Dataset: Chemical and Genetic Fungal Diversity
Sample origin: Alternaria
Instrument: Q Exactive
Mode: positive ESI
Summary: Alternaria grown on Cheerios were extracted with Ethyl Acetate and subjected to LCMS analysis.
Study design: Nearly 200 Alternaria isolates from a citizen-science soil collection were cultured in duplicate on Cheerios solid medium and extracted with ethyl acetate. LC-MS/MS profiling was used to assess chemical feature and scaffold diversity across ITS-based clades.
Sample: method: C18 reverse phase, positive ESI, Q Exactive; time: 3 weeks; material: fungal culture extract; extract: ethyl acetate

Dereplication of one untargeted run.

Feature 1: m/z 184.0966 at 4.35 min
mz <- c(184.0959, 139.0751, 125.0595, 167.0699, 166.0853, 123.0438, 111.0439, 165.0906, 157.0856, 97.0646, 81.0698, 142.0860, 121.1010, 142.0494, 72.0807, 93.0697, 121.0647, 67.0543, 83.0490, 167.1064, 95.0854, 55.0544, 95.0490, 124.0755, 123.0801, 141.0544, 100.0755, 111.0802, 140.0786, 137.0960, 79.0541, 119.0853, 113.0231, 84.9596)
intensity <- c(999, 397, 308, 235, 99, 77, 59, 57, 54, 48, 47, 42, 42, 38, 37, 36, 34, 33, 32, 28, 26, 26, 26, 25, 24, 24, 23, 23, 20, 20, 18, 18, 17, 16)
ion <- c("precursor", "C8H11O2+ (loss of CH3NO)", "C7H9O2+ (loss of C2H5NO)", "C9H11O3+ (loss of NH3)", "C9H12NO2+ (loss of H2O)", "C7H7O2+ (loss of C2H7NO)", "C6H7O2+ (loss of C3H7NO)", NA, "C8H13O3+ (loss of HCN)", "C6H9O+ (loss of C3H5NO2)", "C6H9+ (loss of C3H5NO3)", "C7H12NO2+ (loss of C2H2O)", NA, "C6H8NO3+ (loss of C3H6)", "C4H10N+ (loss of C5H4O3)", "C7H9+ (loss of C2H5NO3)", "C8H9O+ (loss of CH5NO2)", "C5H7+ (loss of C4H7NO3)", "C5H7O+ (loss of C4H7NO2)", NA, "C7H11+ (loss of C2H3NO3)", "C4H7+ (loss of C5H7NO3)", "C6H7O+ (loss of C3H7NO2)", "C7H10NO+ (loss of C2H4O2)", "C8H11O+ (loss of CH3NO2)", "C7H9O3+ (loss of C2H5N)", "C5H10NO+ (loss of C4H4O2)", "C7H11O+ (loss of C2H3NO2)", NA, NA, "C6H7+ (loss of C3H7NO3)", NA, "C5H5O3+ (loss of C4H9N)", NA)
C9H14NO3+; most likely C9H13NO3 as [M+H]+. No structure assigned. Estimated probability 0.93.
Possible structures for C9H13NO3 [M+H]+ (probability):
- 3-Aipta, CC(=O)C1=C(O)C(C(C)C)NC1=O: 0.20
- not listed: 0.80

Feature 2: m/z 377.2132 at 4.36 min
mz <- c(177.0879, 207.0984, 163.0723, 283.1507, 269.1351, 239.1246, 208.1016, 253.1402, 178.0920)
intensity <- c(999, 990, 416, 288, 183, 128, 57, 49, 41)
ion <- c("C7H9N6+", "C8H11N6O+ (loss of C6H18O5)", "C6H7N6+", "C11H19N6O3+ (loss of C3H10O3)", NA, NA, NA, NA, NA)
C14H28N6O6, [M+H]+, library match (level 2). SMILES COCN(CO)c1nc(N(COC)COC)nc(N(COC)COC)n1

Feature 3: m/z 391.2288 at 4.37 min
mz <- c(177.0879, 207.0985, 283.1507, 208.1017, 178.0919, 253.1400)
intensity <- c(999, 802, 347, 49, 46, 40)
ion <- c("C7H9N6+", "C8H11N6O+ (loss of C7H20O5)", NA, NA, NA, NA)
C15H30N6O6, seen as [M+H]+. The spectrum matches Hexa(methoxymethyl)melamine, COCN(COC)c1nc(N(COC)COC)nc(N(COC)COC)n1 (MSI level 2).

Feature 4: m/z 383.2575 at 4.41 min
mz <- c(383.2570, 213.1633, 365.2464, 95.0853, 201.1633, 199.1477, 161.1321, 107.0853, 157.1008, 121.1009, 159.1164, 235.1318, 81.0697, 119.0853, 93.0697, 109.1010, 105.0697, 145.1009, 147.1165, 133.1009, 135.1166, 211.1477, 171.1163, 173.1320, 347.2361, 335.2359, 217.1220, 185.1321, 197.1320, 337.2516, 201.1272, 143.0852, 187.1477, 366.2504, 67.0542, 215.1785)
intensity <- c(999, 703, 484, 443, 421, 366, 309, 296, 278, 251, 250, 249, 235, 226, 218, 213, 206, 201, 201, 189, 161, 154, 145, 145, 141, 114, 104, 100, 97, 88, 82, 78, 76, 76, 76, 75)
ion <- c("precursor", "C16H21+ (loss of C9H14O3)", "C25H33O2+ (loss of H2O)", "C7H11+", "C15H21+ (loss of C10H14O3)", "C15H19+ (loss of C10H16O3)", "C12H17+", "C8H11+", "C12H13+", "C9H13+", "C12H15+", "C14H19O3+ (loss of C11H16)", "C6H9+", "C9H11+", "C7H9+", "C8H13+", "C8H9+", "C11H13+", "C11H15+", "C10H13+", "C10H15+", "C16H19+ (loss of C9H16O3)", "C13H15+", "C13H17+", "C25H31O+ (loss of 2 H2O)", "C24H31O+ (loss of CH4O2)", "C14H17O2+ (loss of C11H18O)", "C14H17+ (loss of C11H18O3)", "C15H17+ (loss of C10H18O3)", "C24H33O+ (loss of CH2O2)", "C14H17O+ (loss of C11H18O2)", "C11H11+", "C14H19+ (loss of C11H16O3)", NA, "C5H7+", "C16H23+ (loss of C9H12O3)")
Ion formula probably C25H35O3+. Estimated probability 0.81.

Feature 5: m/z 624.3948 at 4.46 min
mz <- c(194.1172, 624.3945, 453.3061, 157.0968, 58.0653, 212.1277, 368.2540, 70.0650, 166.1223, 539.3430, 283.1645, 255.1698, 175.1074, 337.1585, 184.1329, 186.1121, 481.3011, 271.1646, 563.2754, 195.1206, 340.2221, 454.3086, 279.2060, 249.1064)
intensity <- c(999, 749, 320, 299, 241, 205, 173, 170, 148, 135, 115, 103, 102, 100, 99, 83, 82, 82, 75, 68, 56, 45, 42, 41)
ion <- c("C11H16NO2+", "precursor", "C23H41N4O5+ (loss of C8H13NO3)", "C7H13N2O2+", "C3H8N+", "C11H18NO3+", "C19H34N3O4+", "C4H8N+", "C10H16NO+", "C27H47N4O7+ (loss of C4H7NO)", "C14H23N2O4+", "C13H23N2O3+", "C7H15N2O3+", "C25H21O+", "C10H18NO2+", "C9H16NO3+", "C24H41N4O6+ (loss of C7H13NO2)", "C13H23N2O4+", NA, NA, "C17H30N3O4+", NA, "C16H27N2O2+", NA)
C31H54N5O8+; most likely C31H53N5O8 as [M+H]+. No structure assigned. Estimated probability 0.99.

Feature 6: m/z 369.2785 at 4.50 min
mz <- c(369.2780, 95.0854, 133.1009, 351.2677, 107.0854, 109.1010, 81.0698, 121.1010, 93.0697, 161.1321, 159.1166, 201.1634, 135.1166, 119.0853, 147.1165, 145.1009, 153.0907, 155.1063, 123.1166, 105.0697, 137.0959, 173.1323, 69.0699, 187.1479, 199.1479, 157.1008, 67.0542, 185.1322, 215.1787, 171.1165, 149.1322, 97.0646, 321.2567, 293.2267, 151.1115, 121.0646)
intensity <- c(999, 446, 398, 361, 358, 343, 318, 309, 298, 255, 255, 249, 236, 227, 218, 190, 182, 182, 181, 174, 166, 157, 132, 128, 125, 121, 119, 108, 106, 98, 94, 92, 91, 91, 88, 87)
ion <- c("precursor", "C7H11+", "C10H13+", "C25H35O+ (loss of H2O)", "C8H11+", "C8H13+", "C6H9+", "C9H13+", "C7H9+", "C12H17+", "C12H15+", "C15H21+ (loss of C10H16O2)", "C10H15+", "C9H11+", "C11H15+", "C11H13+", "C9H13O2+", "C9H15O2+", "C9H15+", "C8H9+", "C9H13O+", "C13H17+ (loss of C12H20O2)", "C5H9+", "C14H19+ (loss of C11H18O2)", "C15H19+ (loss of C10H18O2)", "C12H13+", "C5H7+", "C14H17+ (loss of C11H20O2)", "C16H23+ (loss of C9H14O2)", "C13H15+ (loss of C12H22O2)", "C11H17+", "C6H9O+", "C24H33+ (loss of CH4O2)", "C22H29+ (loss of C3H8O2)", "C10H15O+", "C8H9O+")
Ion formula C25H37O2+; adduct and structure open. Estimated probability 1.00.

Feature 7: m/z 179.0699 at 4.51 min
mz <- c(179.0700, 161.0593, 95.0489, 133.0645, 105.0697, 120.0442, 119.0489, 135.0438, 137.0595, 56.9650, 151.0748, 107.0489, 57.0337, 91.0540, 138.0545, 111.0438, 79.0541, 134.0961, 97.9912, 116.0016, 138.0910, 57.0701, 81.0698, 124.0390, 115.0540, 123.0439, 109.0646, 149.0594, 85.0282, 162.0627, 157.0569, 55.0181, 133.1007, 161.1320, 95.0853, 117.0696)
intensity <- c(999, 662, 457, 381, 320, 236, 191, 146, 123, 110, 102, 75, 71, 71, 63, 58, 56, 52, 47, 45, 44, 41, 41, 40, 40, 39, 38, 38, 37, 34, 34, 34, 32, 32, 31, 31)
ion <- c("precursor", "C10H9O2+ (loss of H2O)", "C6H7O+ (loss of C4H4O2)", "C9H9O+ (loss of CH2O2)", "C8H9+ (loss of C2H2O3)", NA, "C8H7O+ (loss of C2H4O2)", "C8H7O2+ (loss of C2H4O)", "C8H9O2+ (loss of C2H2O)", NA, "C9H11O2+ (loss of CO)", "C7H7O+ (loss of C3H4O2)", "C3H5O+ (loss of C7H6O2)", "C7H7+ (loss of C3H4O3)", NA, "C6H7O2+ (loss of C4H4O)", "C6H7+ (loss of C4H4O3)", NA, NA, NA, NA, NA, "C6H9+ (loss of C4H2O3)", NA, "C9H7+ (loss of CH2O2 + H2O)", "C7H7O2+ (loss of C3H4O)", "C7H9O+ (loss of C3H2O2)", "C9H9O2+ (loss of CH2O)", "C4H5O2+ (loss of C6H6O)", NA, NA, "C3H3O+ (loss of C7H8O2)", NA, NA, "C7H11+ (loss of C3O3)", "C9H9+ (loss of CH2O3)")
Ion formula C10H11O3+; adduct and structure open. Estimated probability 1.00.

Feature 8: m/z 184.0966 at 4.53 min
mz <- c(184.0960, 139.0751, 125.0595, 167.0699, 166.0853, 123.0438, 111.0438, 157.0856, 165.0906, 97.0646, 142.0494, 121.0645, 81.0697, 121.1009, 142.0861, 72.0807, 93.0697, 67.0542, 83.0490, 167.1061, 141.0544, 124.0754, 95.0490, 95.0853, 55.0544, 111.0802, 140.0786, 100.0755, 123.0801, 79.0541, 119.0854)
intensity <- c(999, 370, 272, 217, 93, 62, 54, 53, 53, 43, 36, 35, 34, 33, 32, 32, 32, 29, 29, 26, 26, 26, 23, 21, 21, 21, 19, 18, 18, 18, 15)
ion <- c("precursor", "C8H11O2+ (loss of CH3NO)", "C7H9O2+ (loss of C2H5NO)", "C9H11O3+ (loss of NH3)", "C9H12NO2+ (loss of H2O)", "C7H7O2+ (loss of C2H7NO)", "C6H7O2+ (loss of C3H7NO)", "C8H13O3+ (loss of HCN)", NA, "C6H9O+ (loss of C3H5NO2)", "C6H8NO3+ (loss of C3H6)", "C8H9O+ (loss of CH5NO2)", "C6H9+ (loss of C3H5NO3)", NA, "C7H12NO2+ (loss of C2H2O)", "C4H10N+ (loss of C5H4O3)", "C7H9+ (loss of C2H5NO3)", "C5H7+ (loss of C4H7NO3)", "C5H7O+ (loss of C4H7NO2)", NA, "C7H9O3+ (loss of C2H5N)", "C7H10NO+ (loss of C2H4O2)", "C6H7O+ (loss of C3H7NO2)", "C7H11+ (loss of C2H3NO3)", "C4H7+ (loss of C5H7NO3)", "C7H11O+ (loss of C2H3NO2)", NA, "C5H10NO+ (loss of C4H4O2)", "C8H11O+ (loss of CH3NO2)", "C6H7+ (loss of C3H7NO3)", NA)
C9H14NO3+; most likely C9H13NO3 as [M+H]+. No structure assigned. Estimated probability 0.93.
Possible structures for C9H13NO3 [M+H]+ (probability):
- 3-Aipta, CC(=O)C1=C(O)C(C(C)C)NC1=O: 0.20
- not listed: 0.80

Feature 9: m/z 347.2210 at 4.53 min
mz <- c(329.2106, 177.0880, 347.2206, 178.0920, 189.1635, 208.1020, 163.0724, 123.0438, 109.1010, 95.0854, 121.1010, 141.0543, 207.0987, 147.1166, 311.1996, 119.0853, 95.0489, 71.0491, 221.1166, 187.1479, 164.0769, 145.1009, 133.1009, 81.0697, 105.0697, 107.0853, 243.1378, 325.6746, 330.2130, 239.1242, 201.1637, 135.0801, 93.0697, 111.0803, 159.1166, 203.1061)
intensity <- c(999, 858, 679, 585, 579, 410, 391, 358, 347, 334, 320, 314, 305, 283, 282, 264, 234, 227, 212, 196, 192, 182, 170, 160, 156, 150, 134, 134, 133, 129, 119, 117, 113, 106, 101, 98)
ion <- c("C21H29O3+ (loss of H2O)", NA, "precursor", NA, "C14H21+ (loss of C7H10O4)", NA, NA, "C7H7O2+", "C8H13+", "C7H11+", "C9H13+", "C7H9O3+", NA, "C11H15+", "C21H27O2+ (loss of 2 H2O)", "C9H11+", "C6H7O+", "C4H7O+", "C13H17O3+ (loss of C8H14O)", "C14H19+ (loss of C7H12O4)", NA, "C11H13+", "C10H13+", "C6H9+", "C8H9+", "C8H11+", "C16H19O2+ (loss of C5H12O2)", NA, NA, NA, "C15H21+ (loss of C6H10O4)", "C9H11O+", "C7H9+", "C7H11O+", "C12H15+ (loss of C9H16O4)", "C13H15O2+ (loss of C8H16O2)")
Ion formula C21H31O4+; adduct and structure open. Estimated probability 0.99.
Possible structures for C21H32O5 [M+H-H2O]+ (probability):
- Tetrahydrocortisone, CC12CCC(O)CC1CCC1C2C(=O)CC2(C)C1CCC2(O)C(=O)CO: 0.26
- not listed: 0.74

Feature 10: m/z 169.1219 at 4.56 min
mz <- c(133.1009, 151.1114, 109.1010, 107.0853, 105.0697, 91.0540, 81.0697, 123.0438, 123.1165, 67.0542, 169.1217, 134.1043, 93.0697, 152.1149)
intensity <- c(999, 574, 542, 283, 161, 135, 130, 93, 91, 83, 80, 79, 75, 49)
ion <- c("C10H13+ (loss of 2 H2O)", "C10H15O+ (loss of H2O)", "C8H13+ (loss of C2H4O2)", "C8H11+ (loss of C2H6O2)", "C8H9+ (loss of C2H8O2)", "C7H7+ (loss of C3H10O2)", "C6H9+ (loss of C4H8O2)", NA, "C9H15+ (loss of CH2O2)", "C5H7+ (loss of C5H10O2)", "precursor", NA, "C7H9+ (loss of C3H8O2)", NA)
Ion formula C10H17O2+; adduct and structure open. Likely class: Lactones. Estimated probability 1.00.

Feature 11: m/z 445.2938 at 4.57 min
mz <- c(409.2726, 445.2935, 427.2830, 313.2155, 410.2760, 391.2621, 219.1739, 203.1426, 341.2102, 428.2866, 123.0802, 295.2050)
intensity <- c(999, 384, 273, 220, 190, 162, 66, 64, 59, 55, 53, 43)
ion <- c("C27H37O3+ (loss of 2 H2O)", "precursor", "C27H39O4+ (loss of H2O)", "C21H29O2+ (loss of C6H12O3)", NA, "C27H35O2+ (loss of 3 H2O)", "C15H23O+", "C14H19O+", "C22H29O3+ (loss of C5H12O2)", NA, "C8H11O+", "C21H27O+ (loss of C6H14O4)")
Ion formula C27H41O5+; adduct and structure open. Estimated probability 1.00.

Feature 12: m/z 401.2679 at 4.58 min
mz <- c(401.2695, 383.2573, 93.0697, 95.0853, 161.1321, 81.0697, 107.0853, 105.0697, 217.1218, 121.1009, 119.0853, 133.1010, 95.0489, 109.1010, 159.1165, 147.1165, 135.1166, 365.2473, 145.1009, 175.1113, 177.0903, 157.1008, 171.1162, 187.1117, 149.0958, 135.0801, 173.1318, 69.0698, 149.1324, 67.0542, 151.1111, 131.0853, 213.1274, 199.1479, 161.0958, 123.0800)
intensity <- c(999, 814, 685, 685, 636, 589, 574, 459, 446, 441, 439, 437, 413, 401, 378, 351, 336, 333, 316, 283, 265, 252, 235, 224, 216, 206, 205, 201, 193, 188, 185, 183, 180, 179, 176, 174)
ion <- c("precursor", "C25H35O3+ (loss of H2O)", "C7H9+", "C7H11+", "C12H17+", "C6H9+", "C8H11+", "C8H9+", NA, "C9H13+", "C9H11+", "C10H13+", NA, "C8H13+", "C12H15+", "C11H15+", "C10H15+", NA, "C11H13+", "C12H15O+", NA, "C12H13+", "C13H15+", "C13H15O+", "C10H13O+", "C9H11O+", "C13H17+", NA, NA, NA, NA, "C10H11+", NA, NA, "C11H13O+", "C8H11O+")
[M+H]+ of C25H36O4; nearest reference C1CC(C(C)C(=O)O)C2(C)CCC3(C)C4CCC(=O)C(C)(C)C4=CC(=O)C3C12C, or a close isomer.
